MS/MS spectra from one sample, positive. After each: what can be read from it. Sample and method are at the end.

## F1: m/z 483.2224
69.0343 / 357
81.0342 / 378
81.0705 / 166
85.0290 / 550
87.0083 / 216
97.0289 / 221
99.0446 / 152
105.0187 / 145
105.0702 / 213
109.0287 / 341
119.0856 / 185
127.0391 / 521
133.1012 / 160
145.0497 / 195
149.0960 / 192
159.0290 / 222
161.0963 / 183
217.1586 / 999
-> Composition C24H35O10+; not identified further. Energy setting: 27.5.
Peak formulas, by exact mass: 69.0343: C4H5O+; 81.0342: C5H5O+; 81.0705: C6H9+; 85.0290: C4H5O2+; 87.0083: C3H3O3+; 97.0289: C5H5O2+; 99.0446: C5H7O2+; 105.0187: C3H5O4+; 105.0702: C8H9+; 109.0287: C6H5O2+; 119.0856: C9H11+; 127.0391: C6H7O3+; 133.1012: C10H13+; 145.0497: C6H9O4+; 149.0960: C10H13O+; 159.0290: C6H7O5+; 161.0963: C11H13O+; 217.1586: C15H21O+

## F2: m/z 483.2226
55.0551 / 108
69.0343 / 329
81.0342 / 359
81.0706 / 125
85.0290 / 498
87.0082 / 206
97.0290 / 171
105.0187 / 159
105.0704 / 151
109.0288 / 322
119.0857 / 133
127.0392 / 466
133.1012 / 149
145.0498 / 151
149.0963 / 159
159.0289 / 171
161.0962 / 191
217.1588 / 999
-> Composition C24H35O10+; not identified further. Energy setting: 27.5.
Peak formulas, by exact mass: 55.0551: C4H7+; 69.0343: C4H5O+; 81.0342: C5H5O+; 81.0706: C6H9+; 85.0290: C4H5O2+; 87.0082: C3H3O3+; 97.0290: C5H5O2+; 105.0187: C3H5O4+; 105.0704: C8H9+; 109.0288: C6H5O2+; 119.0857: C9H11+; 127.0392: C6H7O3+; 133.1012: C10H13+; 145.0498: C6H9O4+; 149.0963: C10H13O+; 159.0289: C6H7O5+; 161.0962: C11H13O+; 217.1588: C15H21O+

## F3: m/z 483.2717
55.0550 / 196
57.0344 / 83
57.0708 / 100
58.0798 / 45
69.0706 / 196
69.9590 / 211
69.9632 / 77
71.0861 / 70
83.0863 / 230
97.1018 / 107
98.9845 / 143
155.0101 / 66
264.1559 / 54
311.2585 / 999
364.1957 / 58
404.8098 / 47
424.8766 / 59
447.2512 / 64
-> C22H44O9P+; most likely C22H43O9P as [M+H]+. No structure assigned. Energy setting: 27.5.
Peak formulas, by exact mass: 55.0550: C4H7+; 57.0344: C3H5O+; 57.0708: C4H9+; 69.0706: C5H9+; 71.0861: C5H11+; 83.0863: C6H11+; 97.1018: C7H13+; 98.9845: H4O4P+; 155.0101: C3H8O5P+; 311.2585: C19H35O3+; 447.2512: C22H40O7P+ loss of 2 H2O

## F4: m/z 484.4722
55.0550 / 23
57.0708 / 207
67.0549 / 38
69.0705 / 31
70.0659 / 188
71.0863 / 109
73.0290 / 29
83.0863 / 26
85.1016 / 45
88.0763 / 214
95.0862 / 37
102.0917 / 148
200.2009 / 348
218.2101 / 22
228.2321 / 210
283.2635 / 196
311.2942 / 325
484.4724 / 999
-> Composition C30H62NO3+; not identified further. Energy setting: 27.5.
Peak formulas, by exact mass: 55.0550: C4H7+; 57.0708: C4H9+; 67.0549: C5H7+; 69.0705: C5H9+; 71.0863: C5H11+; 73.0290: C3H5O2+; 83.0863: C6H11+; 85.1016: C6H13+; 95.0862: C7H11+; 200.2009: C12H26NO+; 228.2321: C14H30NO+; 283.2635: C18H35O2+; 311.2942: C20H39O2+; 484.4724: precursor

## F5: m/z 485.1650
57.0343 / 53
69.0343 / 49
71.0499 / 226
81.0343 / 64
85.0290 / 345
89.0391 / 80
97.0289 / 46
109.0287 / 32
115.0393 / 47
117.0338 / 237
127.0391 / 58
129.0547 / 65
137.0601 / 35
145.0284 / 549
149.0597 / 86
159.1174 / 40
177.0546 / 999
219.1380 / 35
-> Composition C22H29O12+; not identified further. Energy setting: 27.5.
Peak formulas, by exact mass: 57.0343: C3H5O+; 69.0343: C4H5O+; 71.0499: C4H7O+; 81.0343: C5H5O+; 85.0290: C4H5O2+; 89.0391: C7H5+; 97.0289: C5H5O2+; 115.0393: C5H7O3+; 117.0338: C8H5O+; 127.0391: C6H7O3+; 129.0547: C6H9O3+; 145.0284: C9H5O2+; 149.0597: C9H9O2+; 159.1174: C12H15+; 177.0546: C10H9O3+

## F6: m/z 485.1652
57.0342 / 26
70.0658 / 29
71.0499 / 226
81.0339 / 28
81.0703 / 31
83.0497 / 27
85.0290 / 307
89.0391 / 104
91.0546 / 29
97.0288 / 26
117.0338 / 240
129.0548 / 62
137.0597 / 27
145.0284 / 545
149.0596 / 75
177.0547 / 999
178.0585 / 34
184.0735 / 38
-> Composition C22H29O12+; not identified further. Energy setting: 27.5.
Peak formulas, by exact mass: 71.0499: C4H7O+; 85.0290: C4H5O2+; 89.0391: C7H5+; 117.0338: C8H5O+; 129.0548: C6H9O3+; 145.0284: C9H5O2+; 149.0596: C9H9O2+; 177.0547: C10H9O3+

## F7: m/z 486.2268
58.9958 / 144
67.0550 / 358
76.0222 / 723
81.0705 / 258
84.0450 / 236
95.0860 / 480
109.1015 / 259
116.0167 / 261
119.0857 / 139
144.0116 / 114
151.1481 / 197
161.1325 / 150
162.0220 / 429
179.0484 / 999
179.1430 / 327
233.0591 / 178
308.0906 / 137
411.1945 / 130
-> C22H36N3O7S+; most likely C22H35N3O7S as [M+H]+. No structure assigned. Energy setting: 27.5.
Peak formulas, by exact mass: 58.9958: C2H3S+; 67.0550: C5H7+; 76.0222: C2H6NS+; 81.0705: C6H9+; 84.0450: C4H6NO+; 95.0860: C7H11+; 109.1015: C8H13+; 116.0167: C4H6NOS+; 119.0857: C9H11+; 144.0116: C5H6NO2S+; 151.1481: C11H19+; 161.1325: C12H17+; 162.0220: C5H8NO3S+; 179.1430: C12H19O+; 308.0906: C10H18N3O6S+; 411.1945: C20H31N2O5S+ loss of C2H5NO2
Candidates for C22H35N3O7S [M+H]+, with the chance of each: CCCCCCCC=CC=CC(=O)NC(CCC(=O)NC(CS)C(=O)NCC(=O)O)C(=O)O (in silico), p=11%; CCCCCC=CC=CC(CC=O)SCC(NC(=O)CCC(N)C(=O)O)C(=O)NCC(=O)O (in silico), p=3%; something else, p=86%

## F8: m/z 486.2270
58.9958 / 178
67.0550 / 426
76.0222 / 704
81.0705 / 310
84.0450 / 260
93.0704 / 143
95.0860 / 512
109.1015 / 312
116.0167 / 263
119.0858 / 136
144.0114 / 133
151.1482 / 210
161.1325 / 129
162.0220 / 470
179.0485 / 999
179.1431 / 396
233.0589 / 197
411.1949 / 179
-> C22H36N3O7S+; most likely C22H35N3O7S as [M+H]+. No structure assigned. Energy setting: 27.5.
Peak formulas, by exact mass: 58.9958: C2H3S+; 67.0550: C5H7+; 76.0222: C2H6NS+; 81.0705: C6H9+; 84.0450: C4H6NO+; 93.0704: C7H9+; 95.0860: C7H11+; 109.1015: C8H13+; 116.0167: C4H6NOS+; 119.0858: C9H11+; 144.0114: C5H6NO2S+; 151.1482: C11H19+; 161.1325: C12H17+; 162.0220: C5H8NO3S+; 179.1431: C12H19O+; 411.1949: C20H31N2O5S+ loss of C2H5NO2
Candidates for C22H35N3O7S [M+H]+, with the chance of each: CCCCCCCC=CC=CC(=O)NC(CCC(=O)NC(CS)C(=O)NCC(=O)O)C(=O)O (in silico), p=11%; CCCCCC=CC=CC(CC=O)SCC(NC(=O)CCC(N)C(=O)O)C(=O)NCC(=O)O (in silico), p=3%; something else, p=86%

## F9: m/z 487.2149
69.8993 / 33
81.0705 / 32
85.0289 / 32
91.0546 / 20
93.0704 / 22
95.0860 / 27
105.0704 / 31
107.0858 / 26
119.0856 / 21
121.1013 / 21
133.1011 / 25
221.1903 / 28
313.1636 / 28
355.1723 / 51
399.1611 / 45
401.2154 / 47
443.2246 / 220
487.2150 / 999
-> C21H36NaO11+; most likely C21H36O11 as [M+Na]+. No structure assigned. Energy setting: 27.5.
Peak formulas, by exact mass: 81.0705: C6H9+; 85.0289: C4H5O2+; 91.0546: C7H7+; 93.0704: C7H9+; 95.0860: C7H11+; 105.0704: C8H9+; 107.0858: C8H11+; 119.0856: C9H11+; 121.1013: C9H13+; 133.1011: C10H13+; 221.1903: C15H25O+; 355.1723: C16H28NaO7+; 401.2154: C18H34NaO8+ loss of C3H2O3; 443.2246: C20H36NaO9+ loss of CO2; 487.2150: precursor

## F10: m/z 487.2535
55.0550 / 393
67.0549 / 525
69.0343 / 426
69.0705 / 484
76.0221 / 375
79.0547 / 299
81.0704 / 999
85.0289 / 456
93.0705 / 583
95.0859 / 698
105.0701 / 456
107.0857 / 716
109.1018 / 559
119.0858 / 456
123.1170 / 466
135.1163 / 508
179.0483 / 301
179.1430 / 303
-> Composition C24H39O10+; not identified further. Energy setting: 27.5.
Peak formulas, by exact mass: 55.0550: C4H7+; 67.0549: C5H7+; 69.0343: C4H5O+; 69.0705: C5H9+; 79.0547: C6H7+; 81.0704: C6H9+; 85.0289: C4H5O2+; 93.0705: C7H9+; 95.0859: C7H11+; 105.0701: C8H9+; 107.0857: C8H11+; 109.1018: C8H13+; 119.0858: C9H11+; 123.1170: C9H15+; 135.1163: C10H15+; 179.0483: C13H7O+; 179.1430: C12H19O+

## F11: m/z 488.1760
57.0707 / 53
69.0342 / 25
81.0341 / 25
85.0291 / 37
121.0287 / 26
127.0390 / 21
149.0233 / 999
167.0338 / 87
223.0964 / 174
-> C21H30NO12+; most likely C21H26O12 as [M+NH4]+. No structure assigned. Class: Carboxylic acids and derivatives. Energy setting: 27.5.
Peak formulas, by exact mass: 57.0707: C4H9+; 149.0233: C8H5O3+; 167.0338: C8H7O4+; 223.0964: C12H15O4+
Candidates for C21H26O12 [M+NH4]+, with the chance of each: CCCCOC(=O)c1ccccc1C(=O)OC1OC(COC(=O)CC(=O)O)C(O)C(O)C1O (in silico), p=17%; something else, p=83%

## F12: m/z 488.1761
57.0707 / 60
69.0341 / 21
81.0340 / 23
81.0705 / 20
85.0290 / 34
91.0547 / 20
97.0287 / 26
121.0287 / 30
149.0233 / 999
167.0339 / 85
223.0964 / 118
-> C21H30NO12+; most likely C21H26O12 as [M+NH4]+. No structure assigned. Class: Carboxylic acids and derivatives. Energy setting: 27.5.
Peak formulas, by exact mass: 57.0707: C4H9+; 149.0233: C8H5O3+; 167.0339: C8H7O4+; 223.0964: C12H15O4+
Candidates for C21H26O12 [M+NH4]+, with the chance of each: CCCCOC(=O)c1ccccc1C(=O)OC1OC(COC(=O)CC(=O)O)C(O)C(O)C1O (in silico), p=17%; something else, p=83%

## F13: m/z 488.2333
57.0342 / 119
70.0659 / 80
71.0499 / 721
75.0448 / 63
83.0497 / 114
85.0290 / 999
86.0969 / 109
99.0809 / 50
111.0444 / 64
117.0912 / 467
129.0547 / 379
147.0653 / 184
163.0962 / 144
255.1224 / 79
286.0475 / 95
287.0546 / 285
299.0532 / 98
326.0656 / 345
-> C19H38NO13+; most likely C19H34O13 as [M+NH4]+. No structure assigned. Energy setting: 27.5.
Peak formulas, by exact mass: 57.0342: C3H5O+; 71.0499: C4H7O+; 75.0448: C3H7O2+; 83.0497: C5H7O+; 85.0290: C4H5O2+; 99.0809: C6H11O+; 111.0444: C6H7O2+; 117.0912: C6H13O2+; 129.0547: C6H9O3+; 147.0653: C6H11O4+; 163.0962: C7H15O4+; 255.1224: C13H19O5+

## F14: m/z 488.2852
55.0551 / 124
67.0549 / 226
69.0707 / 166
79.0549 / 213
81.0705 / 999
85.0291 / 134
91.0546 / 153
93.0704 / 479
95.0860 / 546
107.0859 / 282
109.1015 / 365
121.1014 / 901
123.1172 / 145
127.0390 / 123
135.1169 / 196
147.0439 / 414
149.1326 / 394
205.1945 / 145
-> C24H42NO9+; most likely C24H38O9 as [M+NH4]+. No structure assigned. Energy setting: 27.5.
Peak formulas, by exact mass: 55.0551: C4H7+; 67.0549: C5H7+; 69.0707: C5H9+; 79.0549: C6H7+; 81.0705: C6H9+; 85.0291: C4H5O2+; 91.0546: C7H7+; 93.0704: C7H9+; 95.0860: C7H11+; 107.0859: C8H11+; 109.1015: C8H13+; 121.1014: C9H13+; 123.1172: C9H15+; 127.0390: C6H7O3+; 135.1169: C10H15+; 147.0439: C9H7O2+; 149.1326: C11H17+; 205.1945: C15H25+
Candidates for C24H38O9 [M+NH4]+, with the chance of each: CC(C)=CCCC(C)=CCCC(C)=CCOC1OC(COC(=O)CC(=O)O)C(O)C(O)C1O (in silico), p=11%; C=CC(C)(CCC=C(C)CCC=C(C)C)OC1OC(COC(=O)CC(=O)O)C(O)C(O)C1O (in silico), p=4%; something else, p=85%

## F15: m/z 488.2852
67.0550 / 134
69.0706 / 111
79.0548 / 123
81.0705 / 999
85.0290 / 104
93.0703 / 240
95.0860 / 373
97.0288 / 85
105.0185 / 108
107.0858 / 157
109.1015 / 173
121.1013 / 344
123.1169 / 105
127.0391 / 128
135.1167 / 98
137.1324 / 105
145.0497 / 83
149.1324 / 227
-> C24H42NO9+; most likely C24H38O9 as [M+NH4]+. No structure assigned. Energy setting: 27.5.
Peak formulas, by exact mass: 67.0550: C5H7+; 69.0706: C5H9+; 79.0548: C6H7+; 81.0705: C6H9+; 85.0290: C4H5O2+; 93.0703: C7H9+; 95.0860: C7H11+; 97.0288: C5H5O2+; 105.0185: C3H5O4+; 107.0858: C8H11+; 109.1015: C8H13+; 121.1013: C9H13+; 123.1169: C9H15+; 127.0391: C6H7O3+; 135.1167: C10H15+; 137.1324: C10H17+; 145.0497: C6H9O4+; 149.1324: C11H17+
Candidates for C24H38O9 [M+NH4]+, with the chance of each: CC(C)=CCCC(C)=CCCC(C)=CCOC1OC(COC(=O)CC(=O)O)C(O)C(O)C1O (in silico), p=11%; C=CC(C)(CCC=C(C)CCC=C(C)C)OC1OC(COC(=O)CC(=O)O)C(O)C(O)C1O (in silico), p=4%; something else, p=85%

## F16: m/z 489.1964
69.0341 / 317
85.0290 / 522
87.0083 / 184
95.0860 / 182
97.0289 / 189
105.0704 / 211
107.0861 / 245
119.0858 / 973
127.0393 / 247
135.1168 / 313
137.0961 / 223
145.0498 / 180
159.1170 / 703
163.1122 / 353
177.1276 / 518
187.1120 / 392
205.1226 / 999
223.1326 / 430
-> C22H33O12+; most likely C22H32O12 as [M+H]+. No structure assigned. Energy setting: 27.5.
Peak formulas, by exact mass: 69.0341: C4H5O+; 85.0290: C4H5O2+; 87.0083: C3H3O3+; 95.0860: C7H11+; 97.0289: C5H5O2+; 105.0704: C8H9+; 107.0861: C8H11+; 119.0858: C9H11+; 127.0393: C6H7O3+; 135.1168: C10H15+; 137.0961: C9H13O+; 145.0498: C6H9O4+; 159.1170: C12H15+; 163.1122: C11H15O+; 177.1276: C12H17O+; 187.1120: C13H15O+; 205.1226: C13H17O2+; 223.1326: C13H19O3+

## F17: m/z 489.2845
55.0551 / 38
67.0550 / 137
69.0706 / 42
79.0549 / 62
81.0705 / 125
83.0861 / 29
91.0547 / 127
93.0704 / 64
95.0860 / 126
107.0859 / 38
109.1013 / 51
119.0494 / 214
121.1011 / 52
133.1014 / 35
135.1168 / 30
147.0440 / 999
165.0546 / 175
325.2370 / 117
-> Composition C28H41O7+; not identified further. Energy setting: 27.5.
Peak formulas, by exact mass: 67.0550: C5H7+; 69.0706: C5H9+; 79.0549: C6H7+; 81.0705: C6H9+; 91.0547: C7H7+; 93.0704: C7H9+; 95.0860: C7H11+; 109.1013: C8H13+; 119.0494: C8H7O+; 121.1011: C9H13+; 147.0440: C9H7O2+; 165.0546: C9H9O3+; 325.2370: C19H33O4+

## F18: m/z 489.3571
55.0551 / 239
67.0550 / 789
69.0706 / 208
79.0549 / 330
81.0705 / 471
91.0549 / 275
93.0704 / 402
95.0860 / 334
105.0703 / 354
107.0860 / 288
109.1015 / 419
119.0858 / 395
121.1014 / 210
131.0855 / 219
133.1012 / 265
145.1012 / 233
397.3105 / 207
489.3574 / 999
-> Composition C30H49O5+; not identified further. Energy setting: 27.5.
Peak formulas, by exact mass: 55.0551: C4H7+; 67.0550: C5H7+; 69.0706: C5H9+; 79.0549: C6H7+; 81.0705: C6H9+; 91.0549: C7H7+; 93.0704: C7H9+; 95.0860: C7H11+; 105.0703: C8H9+; 107.0860: C8H11+; 109.1015: C8H13+; 119.0858: C9H11+; 121.1014: C9H13+; 131.0855: C10H11+; 133.1012: C10H13+; 145.1012: C11H13+; 397.3105: C27H41O2+ loss of C3H8O3; 489.3574: precursor

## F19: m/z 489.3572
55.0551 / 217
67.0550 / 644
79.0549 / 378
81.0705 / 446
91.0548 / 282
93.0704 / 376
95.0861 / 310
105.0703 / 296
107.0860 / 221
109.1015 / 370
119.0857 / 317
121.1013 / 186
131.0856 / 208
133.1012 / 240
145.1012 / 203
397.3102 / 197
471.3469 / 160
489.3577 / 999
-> Composition C30H49O5+; not identified further. Energy setting: 27.5.
Peak formulas, by exact mass: 55.0551: C4H7+; 67.0550: C5H7+; 79.0549: C6H7+; 81.0705: C6H9+; 91.0548: C7H7+; 93.0704: C7H9+; 95.0861: C7H11+; 105.0703: C8H9+; 107.0860: C8H11+; 109.1015: C8H13+; 119.0857: C9H11+; 121.1013: C9H13+; 131.0856: C10H11+; 133.1012: C10H13+; 145.1012: C11H13+; 397.3102: C27H41O2+ loss of C3H8O3; 471.3469: C30H47O4+ loss of H2O; 489.3577: precursor

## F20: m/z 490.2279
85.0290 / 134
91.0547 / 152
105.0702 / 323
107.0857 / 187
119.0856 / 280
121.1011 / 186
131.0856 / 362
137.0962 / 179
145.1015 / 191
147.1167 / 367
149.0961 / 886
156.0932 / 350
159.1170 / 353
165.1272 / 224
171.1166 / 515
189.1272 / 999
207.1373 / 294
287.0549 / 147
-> Tentative composition C22H36NO11+. Energy setting: 27.5.
Peak formulas, by exact mass: 85.0290: C4H5O2+; 91.0547: C7H7+; 105.0702: C8H9+; 107.0857: C8H11+; 119.0856: C9H11+; 121.1011: C9H13+; 131.0856: C10H11+; 137.0962: C9H13O+; 145.1015: C11H13+; 147.1167: C11H15+; 149.0961: C10H13O+; 156.0932: C12H12+•; 159.1170: C12H15+; 165.1272: C11H17O+; 171.1166: C13H15+; 189.1272: C13H17O+; 207.1373: C13H19O2+

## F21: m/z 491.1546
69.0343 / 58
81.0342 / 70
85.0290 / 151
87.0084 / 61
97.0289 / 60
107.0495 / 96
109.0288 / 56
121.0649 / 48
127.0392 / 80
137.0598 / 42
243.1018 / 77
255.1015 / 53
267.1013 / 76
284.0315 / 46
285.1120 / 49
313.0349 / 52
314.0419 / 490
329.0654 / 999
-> C24H27O11+; most likely C24H26O11 as [M+H]+. No structure assigned. Energy setting: 27.5.
Peak formulas, by exact mass: 69.0343: C4H5O+; 81.0342: C5H5O+; 85.0290: C4H5O2+; 87.0084: C3H3O3+; 97.0289: C5H5O2+; 107.0495: C7H7O+; 109.0288: C6H5O2+; 121.0649: C8H9O+; 127.0392: C6H7O3+; 137.0598: C8H9O2+; 243.1018: C15H15O3+; 255.1015: C16H15O3+; 267.1013: C17H15O3+; 285.1120: C17H17O4+; 313.0349: C16H9O7+; 314.0419: C16H10O7+•; 329.0654: C17H13O7+

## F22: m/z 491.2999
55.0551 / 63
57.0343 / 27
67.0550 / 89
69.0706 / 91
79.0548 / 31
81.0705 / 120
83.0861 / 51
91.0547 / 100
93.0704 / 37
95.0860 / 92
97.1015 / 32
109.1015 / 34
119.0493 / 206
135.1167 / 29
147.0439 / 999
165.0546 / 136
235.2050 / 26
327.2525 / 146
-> Composition C28H43O7+; not identified further. Energy setting: 27.5.
Peak formulas, by exact mass: 55.0551: C4H7+; 67.0550: C5H7+; 69.0706: C5H9+; 81.0705: C6H9+; 83.0861: C6H11+; 91.0547: C7H7+; 95.0860: C7H11+; 119.0493: C8H7O+; 147.0439: C9H7O2+; 165.0546: C9H9O3+; 327.2525: C19H35O4+

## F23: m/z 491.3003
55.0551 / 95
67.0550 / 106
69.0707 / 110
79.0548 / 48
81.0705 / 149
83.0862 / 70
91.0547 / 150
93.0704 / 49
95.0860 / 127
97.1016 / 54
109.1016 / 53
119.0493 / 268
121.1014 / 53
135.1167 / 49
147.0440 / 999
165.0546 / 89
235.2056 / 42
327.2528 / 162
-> Composition C28H43O7+; not identified further. Energy setting: 27.5.
Peak formulas, by exact mass: 55.0551: C4H7+; 67.0550: C5H7+; 69.0707: C5H9+; 79.0548: C6H7+; 81.0705: C6H9+; 83.0862: C6H11+; 91.0547: C7H7+; 93.0704: C7H9+; 95.0860: C7H11+; 97.1016: C7H13+; 109.1016: C8H13+; 119.0493: C8H7O+; 121.1014: C9H13+; 135.1167: C10H15+; 147.0440: C9H7O2+; 165.0546: C9H9O3+; 235.2056: C16H27O+; 327.2528: C19H35O4+

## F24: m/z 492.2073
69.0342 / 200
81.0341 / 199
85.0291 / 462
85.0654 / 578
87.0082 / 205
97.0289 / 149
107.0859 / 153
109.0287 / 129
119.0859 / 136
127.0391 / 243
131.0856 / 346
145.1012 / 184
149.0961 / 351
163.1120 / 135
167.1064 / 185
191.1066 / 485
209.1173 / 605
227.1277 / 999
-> C21H34NO12+; most likely C21H30O12 as [M+NH4]+. No structure assigned. Class: Fatty Acyls. Energy setting: 27.5.
Peak formulas, by exact mass: 69.0342: C4H5O+; 81.0341: C5H5O+; 85.0291: C4H5O2+; 85.0654: C5H9O+; 87.0082: C3H3O3+; 97.0289: C5H5O2+; 107.0859: C8H11+; 109.0287: C6H5O2+; 119.0859: C9H11+; 127.0391: C6H7O3+; 131.0856: C10H11+; 145.1012: C11H13+; 149.0961: C10H13O+; 163.1120: C11H15O+; 167.1064: C10H15O2+; 191.1066: C12H15O2+; 209.1173: C12H17O3+; 227.1277: C12H19O4+
Candidates for C21H30O12 [M+NH4]+, with the chance of each: O=C(O)CC(=O)OCC1OC(OCCC=CCC2C(=O)CCC2CC(=O)O)C(O)C(O)C1O (in silico), p=16%; something else, p=84%

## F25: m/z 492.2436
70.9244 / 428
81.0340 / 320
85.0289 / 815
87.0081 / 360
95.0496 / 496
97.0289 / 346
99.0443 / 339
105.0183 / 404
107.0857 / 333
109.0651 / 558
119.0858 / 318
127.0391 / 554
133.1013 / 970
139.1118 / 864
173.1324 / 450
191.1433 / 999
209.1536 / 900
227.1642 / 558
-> C22H38NO11+; most likely C22H34O11 as [M+NH4]+. No structure assigned. Energy setting: 27.5.
Peak formulas, by exact mass: 81.0340: C5H5O+; 85.0289: C4H5O2+; 87.0081: C3H3O3+; 95.0496: C6H7O+; 97.0289: C5H5O2+; 99.0443: C5H7O2+; 105.0183: C3H5O4+; 107.0857: C8H11+; 109.0651: C7H9O+; 119.0858: C9H11+; 127.0391: C6H7O3+; 133.1013: C10H13+; 139.1118: C9H15O+; 173.1324: C13H17+; 191.1433: C13H19O+; 209.1536: C13H21O2+; 227.1642: C13H23O3+

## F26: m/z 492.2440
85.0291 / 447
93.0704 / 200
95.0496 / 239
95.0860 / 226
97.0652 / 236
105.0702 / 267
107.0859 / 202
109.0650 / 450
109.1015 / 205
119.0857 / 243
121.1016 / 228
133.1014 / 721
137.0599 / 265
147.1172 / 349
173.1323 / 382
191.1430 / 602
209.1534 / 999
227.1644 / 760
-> C22H38NO11+; most likely C22H34O11 as [M+NH4]+. No structure assigned. Energy setting: 27.5.
Peak formulas, by exact mass: 85.0291: C4H5O2+; 93.0704: C7H9+; 95.0496: C6H7O+; 95.0860: C7H11+; 97.0652: C6H9O+; 105.0702: C8H9+; 107.0859: C8H11+; 109.0650: C7H9O+; 109.1015: C8H13+; 119.0857: C9H11+; 121.1016: C9H13+; 133.1014: C10H13+; 137.0599: C8H9O2+; 147.1172: C11H15+; 173.1323: C13H17+; 191.1430: C13H19O+; 209.1534: C13H21O2+; 227.1644: C13H23O3+

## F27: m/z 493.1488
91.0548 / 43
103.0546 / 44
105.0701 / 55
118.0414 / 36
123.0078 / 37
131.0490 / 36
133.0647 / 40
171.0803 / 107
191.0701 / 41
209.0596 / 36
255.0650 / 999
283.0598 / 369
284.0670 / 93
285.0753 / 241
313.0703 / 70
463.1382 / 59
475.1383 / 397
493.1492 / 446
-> Composition C27H25O9+; not identified further. Energy setting: 27.5.
Peak formulas, by exact mass: 91.0548: C7H7+; 103.0546: C8H7+; 105.0701: C8H9+; 133.0647: C9H9O+; 171.0803: C12H11O+; 191.0701: C11H11O3+; 255.0650: C15H11O4+; 283.0598: C16H11O5+; 285.0753: C16H13O5+; 313.0703: C17H13O6+; 463.1382: C26H23O8+ loss of CH2O; 475.1383: C27H23O8+ loss of H2O; 493.1492: precursor

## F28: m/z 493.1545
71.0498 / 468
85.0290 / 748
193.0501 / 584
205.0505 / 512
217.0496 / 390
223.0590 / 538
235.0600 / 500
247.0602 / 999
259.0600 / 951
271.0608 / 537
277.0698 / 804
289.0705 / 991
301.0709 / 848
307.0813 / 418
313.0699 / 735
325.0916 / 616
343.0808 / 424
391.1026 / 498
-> No confident match or formula. Energy setting: 27.5.

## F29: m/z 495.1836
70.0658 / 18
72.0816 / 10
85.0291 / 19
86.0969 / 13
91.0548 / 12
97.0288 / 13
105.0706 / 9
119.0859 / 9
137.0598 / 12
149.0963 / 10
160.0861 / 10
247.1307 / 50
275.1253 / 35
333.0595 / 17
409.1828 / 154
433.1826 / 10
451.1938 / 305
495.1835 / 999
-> C22H32NaO11+; most likely C22H32O11 as [M+Na]+. No structure assigned. Energy setting: 27.5.
Peak formulas, by exact mass: 85.0291: C4H5O2+; 97.0288: C5H5O2+; 247.1307: C13H20NaO3+; 275.1253: C14H20NaO4+; 409.1828: C19H30NaO8+ loss of C3H2O3; 451.1938: C21H32NaO9+ loss of CO2; 495.1835: precursor

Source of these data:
Species named by the depositors: Sesbania cannabina
MS platform: Q Exactive
Study: Reference metabolome of Sesbania cannabina, several tissues, redundant spectra removed
